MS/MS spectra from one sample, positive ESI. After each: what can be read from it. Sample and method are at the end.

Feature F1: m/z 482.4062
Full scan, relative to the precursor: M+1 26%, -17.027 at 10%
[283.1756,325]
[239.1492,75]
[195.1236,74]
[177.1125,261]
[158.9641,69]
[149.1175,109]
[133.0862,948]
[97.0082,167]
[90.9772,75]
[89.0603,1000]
Likely formula C25H52O7 ([M+NH4]+, ion C25H56NO7+). Class: Organooxygen compounds. Confidence 0.90. It comes off at 1364 s. CE 27.5.
Fragment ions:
283.1756: C12H27O7+
239.1492: C10H23O6+
195.1236: C8H19O5+
149.1175: C7H17O3+
Candidates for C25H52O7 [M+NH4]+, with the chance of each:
CCCCCCCCCCCCCOCCOCCOCCOCCOCCOCCO (27%)
CCCCCCCCCCCC(C)OCCOCCOCCOCCOCCOCCO (in silico) (8%)
none of these (65%)

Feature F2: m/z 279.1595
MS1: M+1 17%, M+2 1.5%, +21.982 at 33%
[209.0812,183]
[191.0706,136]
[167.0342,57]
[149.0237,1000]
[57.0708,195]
Likely formula C16H22O4 ([M+H]+, ion C16H23O4+). Confidence 0.96. It comes off at 1366 s. CE 27.5.
Fragment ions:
209.0812: C11H13O4+
191.0706: C11H11O3+
167.0342: C8H7O4+
149.0237: C8H5O3+
57.0708: C4H9+
Candidates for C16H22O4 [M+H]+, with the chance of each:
2-O-pentan-2-yl 1-O-propyl benzene-1,2-dicarboxylate, CCCOC(=O)c1ccccc1C(=O)OC(C)CCC (6%)
Dibutyl phthalate, CCCCOC(=O)c1ccccc1C(=O)OCCCC (4%)
Diisobutyl phthalate, CC(C)COC(=O)c1ccccc1C(=O)OCC(C)C (3%)
none of these (87%)

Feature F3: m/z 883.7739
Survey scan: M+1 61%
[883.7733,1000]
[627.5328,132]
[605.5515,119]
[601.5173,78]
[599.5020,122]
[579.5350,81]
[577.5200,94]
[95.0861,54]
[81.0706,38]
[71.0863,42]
Likely formula C55H104O6 ([M+Na]+, ion C55H104NaO6+). Class: Glycerolipids. Confidence 0.94. It comes off at 1366 s. CE 27.5.
Fragment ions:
883.7733: C55H104NaO6+ precursor
627.5328: C39H72NaO4+
601.5173: C37H70NaO4+
599.5020: C37H68NaO4+
95.0861: C7H11+
81.0706: C6H9+
71.0863: C5H11+

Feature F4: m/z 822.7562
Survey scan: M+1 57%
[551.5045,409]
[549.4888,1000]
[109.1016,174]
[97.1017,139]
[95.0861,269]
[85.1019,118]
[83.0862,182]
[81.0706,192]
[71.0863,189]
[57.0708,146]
Lipid: TG 48:1 (C51H96O6, [M+NH4]+). It comes off at 1366 s. CE 27.5.
Fragment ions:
551.5045: C35H67O4+
549.4888: C35H65O4+
109.1016: C8H13+
97.1017: C7H13+
95.0861: C7H11+
85.1019: C6H13+
83.0862: C6H11+
81.0706: C6H9+
71.0863: C5H11+
57.0708: C4H9+

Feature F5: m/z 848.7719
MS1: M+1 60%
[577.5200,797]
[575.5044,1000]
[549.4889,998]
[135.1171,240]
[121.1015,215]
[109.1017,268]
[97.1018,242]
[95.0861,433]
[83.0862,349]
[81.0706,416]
triacylglycerol; TG 50:2; C53H98O6; [M+NH4]+. It comes off at 1366 s. CE 27.5.
Fragment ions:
577.5200: C37H69O4+
575.5044: C37H67O4+
549.4889: C35H65O4+
135.1171: C10H15+
121.1015: C9H13+
109.1017: C8H13+
97.1018: C7H13+
95.0861: C7H11+
83.0862: C6H11+
81.0706: C6H9+

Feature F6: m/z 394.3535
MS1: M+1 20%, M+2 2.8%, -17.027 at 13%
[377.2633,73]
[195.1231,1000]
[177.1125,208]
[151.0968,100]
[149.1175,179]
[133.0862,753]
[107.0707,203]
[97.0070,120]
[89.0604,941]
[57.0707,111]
Likely formula C21H44O5 ([M+NH4]+, ion C21H48NO5+). Class: Organooxygen compounds. Confidence 0.95. It comes off at 1367 s. CE 27.5.
Fragment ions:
195.1231: C8H19O5+
151.0968: C6H15O4+
149.1175: C7H17O3+
107.0707: C4H11O3+
57.0707: C4H9+
Candidates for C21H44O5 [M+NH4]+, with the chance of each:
2-[2-[2-(2-tridecoxyethoxy)ethoxy]ethoxy]ethanol, CCCCCCCCCCCCCOCCOCCOCCOCCO (13%)
2-[2-[2-(2-tridecan-7-yloxyethoxy)ethoxy]ethoxy]ethanol, CCCCCCC(CCCCCC)OCCOCCOCCOCCO (6%)
CCCCCCCCCCCC(C)OCCOCCOCCOCCO (in silico) (4%)
none of these (77%)

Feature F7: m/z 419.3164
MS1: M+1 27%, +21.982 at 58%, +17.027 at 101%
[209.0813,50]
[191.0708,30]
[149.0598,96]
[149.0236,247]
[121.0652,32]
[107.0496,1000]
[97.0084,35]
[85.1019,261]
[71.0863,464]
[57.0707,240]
Likely formula C26H42O4 ([M+H]+, ion C26H43O4+). Confidence 0.98. It comes off at 1368 s. CE 27.5.
Fragment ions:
209.0813: C11H13O4+
149.0598: C9H9O2+
149.0236: C8H5O3+
107.0496: C7H7O+
85.1019: C6H13+
71.0863: C5H11+
57.0707: C4H9+

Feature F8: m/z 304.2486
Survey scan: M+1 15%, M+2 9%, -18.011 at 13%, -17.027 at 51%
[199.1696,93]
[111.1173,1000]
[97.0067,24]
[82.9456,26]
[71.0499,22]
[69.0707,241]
Ion formula C16H34NO4+; adduct and structure open. Class: Carboxylic acids and derivatives. Confidence 1.00. It comes off at 1369 s. CE 27.5.
Fragment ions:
199.1696: C12H23O2+
111.1173: C8H15+
69.0707: C5H9+

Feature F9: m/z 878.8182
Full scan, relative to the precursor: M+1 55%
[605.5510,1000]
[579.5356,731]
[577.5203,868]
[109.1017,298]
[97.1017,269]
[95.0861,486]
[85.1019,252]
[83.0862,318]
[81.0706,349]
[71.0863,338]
[M+NH4]+ of TG 52:1, C55H104O6 (rule-based lipid annotation). It comes off at 1371 s. CE 27.5.
Fragment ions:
605.5510: C39H73O4+
579.5356: C37H71O4+
577.5203: C37H69O4+
109.1017: C8H13+
97.1017: C7H13+
95.0861: C7H11+
85.1019: C6H13+
83.0862: C6H11+
81.0706: C6H9+
71.0863: C5H11+

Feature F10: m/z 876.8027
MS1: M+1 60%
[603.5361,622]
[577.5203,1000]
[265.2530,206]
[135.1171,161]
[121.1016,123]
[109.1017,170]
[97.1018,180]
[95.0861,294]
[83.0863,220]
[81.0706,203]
triacylglycerol; TG 52:2; C55H102O6; [M+NH4]+. It comes off at 1372 s. CE 27.5.
Fragment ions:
603.5361: C39H71O4+
577.5203: C37H69O4+
265.2530: C18H33O+
135.1171: C10H15+
121.1016: C9H13+
109.1017: C8H13+
97.1018: C7H13+
95.0861: C7H11+
83.0863: C6H11+
81.0706: C6H9+

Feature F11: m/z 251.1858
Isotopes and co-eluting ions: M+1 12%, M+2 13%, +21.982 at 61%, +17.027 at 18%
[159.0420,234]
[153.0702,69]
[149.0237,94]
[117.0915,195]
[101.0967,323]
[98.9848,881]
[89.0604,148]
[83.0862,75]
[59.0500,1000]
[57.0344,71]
Likely formula C12H26O5 ([M+H]+, ion C12H27O5+). Confidence 0.98. It comes off at 1372 s. CE 27.5.
Fragment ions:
117.0915: C6H13O2+
101.0967: C6H13O+
89.0604: C4H9O2+
83.0862: C6H11+
59.0500: C3H7O+
57.0344: C3H5O+
Candidates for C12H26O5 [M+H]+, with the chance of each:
Tetrapropylene glycol, CC(O)COC(C)COC(C)COC(C)CO (31%)
1-[2-[2-(2-hydroxypropoxy)propoxy]propoxy]propan-2-ol, CC(O)COCC(C)OCC(C)OCC(C)O (6%)
3-[3-[3-(3-hydroxypropoxy)propoxy]propoxy]propan-1-ol, OCCCOCCCOCCCOCCCO (5%)
CC(O)COC(C)COCC(C)OCC(C)O (3%)
none of these (55%)

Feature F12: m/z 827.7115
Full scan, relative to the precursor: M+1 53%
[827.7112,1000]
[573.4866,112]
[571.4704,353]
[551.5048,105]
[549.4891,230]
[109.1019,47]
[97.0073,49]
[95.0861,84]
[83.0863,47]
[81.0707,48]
Likely formula C51H96O6 ([M+Na]+, ion C51H96NaO6+). Class: Glycerolipids. Confidence 0.93. It comes off at 1372 s. CE 27.5.
Fragment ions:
827.7112: C51H96NaO6+ precursor
573.4866: C35H66NaO4+
571.4704: C35H64NaO4+
109.1019: C8H13+
95.0861: C7H11+
83.0863: C6H11+
81.0707: C6H9+

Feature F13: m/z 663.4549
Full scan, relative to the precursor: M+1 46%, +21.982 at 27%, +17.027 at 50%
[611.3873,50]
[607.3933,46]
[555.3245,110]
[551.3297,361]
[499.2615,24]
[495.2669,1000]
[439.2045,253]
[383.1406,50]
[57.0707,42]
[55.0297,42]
C42H63O4P, seen as [M+H]+. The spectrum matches Tris(2,4-di-tert-butylphenyl)phosphate, CC(C)(C)c1ccc(OP(=O)(Oc2ccc(C(C)(C)C)cc2C(C)(C)C)Oc2ccc(C(C)(C)C)cc2C(C)(C)C)c(C(C)(C)C)c1 (MSI level 2). Belongs to Organic phosphoric acids and derivatives. It comes off at 1374 s. CE 27.5.
Fragment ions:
607.3933: C38H56O4P+
551.3297: C34H48O4P+
495.2669: C30H40O4P+
439.2045: C26H32O4P+

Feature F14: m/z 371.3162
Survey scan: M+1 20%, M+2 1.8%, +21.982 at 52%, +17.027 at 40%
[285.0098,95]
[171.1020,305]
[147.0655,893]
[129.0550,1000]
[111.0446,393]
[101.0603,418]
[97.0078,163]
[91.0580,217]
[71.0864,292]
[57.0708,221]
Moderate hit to Di(2-ethylhexyl) adipate, CCC(CCCC)COC(=O)CCCCC(=O)OCC(CC)CCCC; C22H42O4 as [M+H]+. The formula is firmer than the structure. Class: Lipids and lipid-like molecules > Fatty Acyls. It comes off at 1375 s. CE 27.5.
Fragment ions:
147.0655: C6H11O4+
129.0550: C6H9O3+
111.0446: C6H7O2+
101.0603: C5H9O2+
71.0864: C5H11+
57.0708: C4H9+

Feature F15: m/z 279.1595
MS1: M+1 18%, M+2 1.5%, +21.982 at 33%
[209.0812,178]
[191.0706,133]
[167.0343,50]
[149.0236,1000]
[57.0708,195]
Likely formula C16H22O4 ([M+H]+, ion C16H23O4+). Confidence 0.96. It comes off at 1376 s. CE 27.5.
Fragment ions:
209.0812: C11H13O4+
191.0706: C11H11O3+
167.0343: C8H7O4+
149.0236: C8H5O3+
57.0708: C4H9+
Candidates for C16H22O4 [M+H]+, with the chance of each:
2-O-pentan-2-yl 1-O-propyl benzene-1,2-dicarboxylate, CCCOC(=O)c1ccccc1C(=O)OC(C)CCC (6%)
Dibutyl phthalate, CCCCOC(=O)c1ccccc1C(=O)OCCCC (4%)
Diisobutyl phthalate, CC(C)COC(=O)c1ccccc1C(=O)OCC(C)C (3%)
none of these (87%)

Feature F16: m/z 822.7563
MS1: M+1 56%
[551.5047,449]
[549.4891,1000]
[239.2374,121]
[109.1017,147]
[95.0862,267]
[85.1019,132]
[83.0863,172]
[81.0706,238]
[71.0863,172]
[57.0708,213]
Level 3: TG 48:1 | C51H96O6 | [M+NH4]+. It comes off at 1377 s. CE 27.5.
Fragment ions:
551.5047: C35H67O4+
549.4891: C35H65O4+
239.2374: C16H31O+
109.1017: C8H13+
95.0862: C7H11+
85.1019: C6H13+
83.0863: C6H11+
81.0706: C6H9+
71.0863: C5H11+
57.0708: C4H9+

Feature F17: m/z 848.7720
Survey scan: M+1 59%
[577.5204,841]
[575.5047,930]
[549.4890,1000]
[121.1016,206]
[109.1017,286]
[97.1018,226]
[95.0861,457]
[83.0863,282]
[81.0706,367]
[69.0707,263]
Level 3: TG 50:2 | C53H98O6 | [M+NH4]+. It comes off at 1377 s. CE 27.5.
Fragment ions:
577.5204: C37H69O4+
575.5047: C37H67O4+
549.4890: C35H65O4+
121.1016: C9H13+
109.1017: C8H13+
97.1018: C7H13+
95.0861: C7H11+
83.0863: C6H11+
81.0706: C6H9+
69.0707: C5H9+

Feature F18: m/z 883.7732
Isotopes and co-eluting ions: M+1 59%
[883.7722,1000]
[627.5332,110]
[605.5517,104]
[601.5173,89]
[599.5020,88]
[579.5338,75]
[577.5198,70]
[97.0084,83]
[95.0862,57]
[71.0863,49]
Likely formula C55H104O6 ([M+Na]+, ion C55H104NaO6+). Class: Glycerolipids. Confidence 0.97. It comes off at 1378 s. CE 27.5.
Fragment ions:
883.7722: C55H104NaO6+ precursor
627.5332: C39H72NaO4+
601.5173: C37H70NaO4+
599.5020: C37H68NaO4+
579.5338: C35H72NaO4+
95.0862: C7H11+
71.0863: C5H11+

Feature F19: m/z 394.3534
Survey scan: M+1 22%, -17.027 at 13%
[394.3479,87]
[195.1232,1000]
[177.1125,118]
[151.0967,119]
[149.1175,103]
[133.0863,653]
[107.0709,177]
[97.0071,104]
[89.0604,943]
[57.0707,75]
Likely formula C21H44O5 ([M+NH4]+, ion C21H48NO5+). Class: Organooxygen compounds. Confidence 0.96. It comes off at 1378 s. CE 27.5.
Fragment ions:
195.1232: C8H19O5+
151.0967: C6H15O4+
149.1175: C7H17O3+
107.0709: C4H11O3+
57.0707: C4H9+
Candidates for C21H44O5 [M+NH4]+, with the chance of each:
2-[2-[2-(2-tridecoxyethoxy)ethoxy]ethoxy]ethanol, CCCCCCCCCCCCCOCCOCCOCCOCCO (13%)
2-[2-[2-(2-tridecan-7-yloxyethoxy)ethoxy]ethoxy]ethanol, CCCCCCC(CCCCCC)OCCOCCOCCOCCO (6%)
CCCCCCCCCCCC(C)OCCOCCOCCOCCO (in silico) (4%)
none of these (77%)

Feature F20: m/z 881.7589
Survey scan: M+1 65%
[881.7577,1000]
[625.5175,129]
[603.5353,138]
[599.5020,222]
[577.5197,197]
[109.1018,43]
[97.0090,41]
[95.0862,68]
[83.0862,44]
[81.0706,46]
Likely formula C55H102O6 ([M+Na]+, ion C55H102NaO6+). Class: Glycerolipids. Confidence 0.90. It comes off at 1378 s. CE 27.5.
Fragment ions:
881.7577: C55H102NaO6+ precursor
625.5175: C39H70NaO4+
599.5020: C37H68NaO4+
109.1018: C8H13+
95.0862: C7H11+
83.0862: C6H11+
81.0706: C6H9+

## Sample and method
Organism: Homo sapiens
Instrument: Thermo Q Exactive Orbitrap
Sample metadata: treatment: adipogenic differentiation cocktail; method: hexane phase; reversed phase C18; positive mode; material: Adipocyte spheroids; extract: hexane phase; time: day 19; strain: TERT-hWA
Project: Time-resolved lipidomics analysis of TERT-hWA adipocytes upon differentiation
